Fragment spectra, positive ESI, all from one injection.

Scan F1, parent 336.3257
strong (>30%): 81.0706 [C6H9+] 83.0861 [C6H11+] 95.0861 [C7H11+] 97.1018 [C7H13+] 109.1016 [C8H13+] 301.2889 319.2996 [C22H39O+ (loss of NH3)] 336.3258 [precursor]
medium (5-30%): 67.0549 [C5H7+] 69.0706 [C5H9+] 111.1171 [C8H15+] 123.1169 [C9H15+] 135.1171 [C10H15+] 137.1325 [C10H17+]
-> Ion C22H42NO+, likely [M+H]+ of C22H41NO; structure open. Confidence 0.92. RT 18.8 min.

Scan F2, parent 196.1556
strong (>30%): 112.0873 [C5H10N3+ (loss of C4H8N2)] 113.9641 114.1029 [C5H12N3+ (loss of C4H6N2)] 138.1027 [C7H12N3+ (loss of C2H6N2)] 153.1137 [C7H13N4+ (loss of C2H5N)] 155.1292 [C7H15N4+ (loss of C2H3N)] 179.1292 [C9H15N4+ (loss of NH3)] 196.1557 [precursor]
medium (5-30%): 85.0766 [C4H9N2+] 97.0766 [C5H9N2+ (loss of C4H9N3)] 110.0719 [C5H8N3+ (loss of C4H10N2)] 111.0921 [C6H11N2+ (loss of C3H7N3)] 113.1078 [C6H13N2+ (loss of C3H5N3)] 131.9747
-> Ion formula C9H18N5+; adduct and structure open. Confidence 0.93. RT 18.9 min.

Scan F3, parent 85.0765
strong (>30%): 85.0766 [precursor]
medium (5-30%): 58.0658 [C3H8N+ (loss of HCN)] 68.0501 [C4H6N+ (loss of NH3)]
weak (<5%): 50.0636 51.9461 70.9862
-> Ion formula C4H9N2+; adduct and structure open. Confidence 0.91. RT 20.2 min.

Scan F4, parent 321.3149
strong (>30%): 321.3151 [precursor]
medium (5-30%): 55.0549 [C4H7+] 57.0705 [C4H9+] 67.0549 [C5H7+] 69.0705 [C5H9+] 81.0705 [C6H9+] 83.0862 [C6H11+] 95.0861 [C7H11+] 97.1017 [C7H13+] 109.1016 [C8H13+] 111.1173 [C8H15+] 121.1015 [C9H13+] 135.1170 [C10H15+] 303.3047 [C22H39+ (loss of H2O)]
-> Ion formula C22H41O+; adduct and structure open. Class: Fatty Acyls. Possibly formed in the source. Confidence 1.00. RT 20.1 min.

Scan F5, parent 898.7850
strong (>30%): 95.0861 [C7H11+] 599.5035 [C39H67O4+] 601.5195 [C39H69O4+]
medium (5-30%): 67.0549 [C5H7+] 69.0705 [C5H9+] 81.0706 [C6H9+] 83.0861 [C6H11+] 93.0704 [C7H9+] 107.0861 [C8H11+] 109.1016 [C8H13+] 121.1012 [C9H13+] 123.1169 [C9H15+] 135.1171 [C10H15+] 263.2372 [C18H31O+]
-> Lipid: TG 54:5 (C57H100O6, [M+NH4]+). Sum composition; the individual chains are not resolved. RT 18.1 min.

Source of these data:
Source: Gossypium
Instrument: Q Exactive
Preparation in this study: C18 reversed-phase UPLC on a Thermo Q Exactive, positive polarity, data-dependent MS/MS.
This injection: method: C18 reversed phase UPLC, positive mode, Q Exactive; material: cotton leaves
Dataset: Massive Cotton pos gutcontent faeces
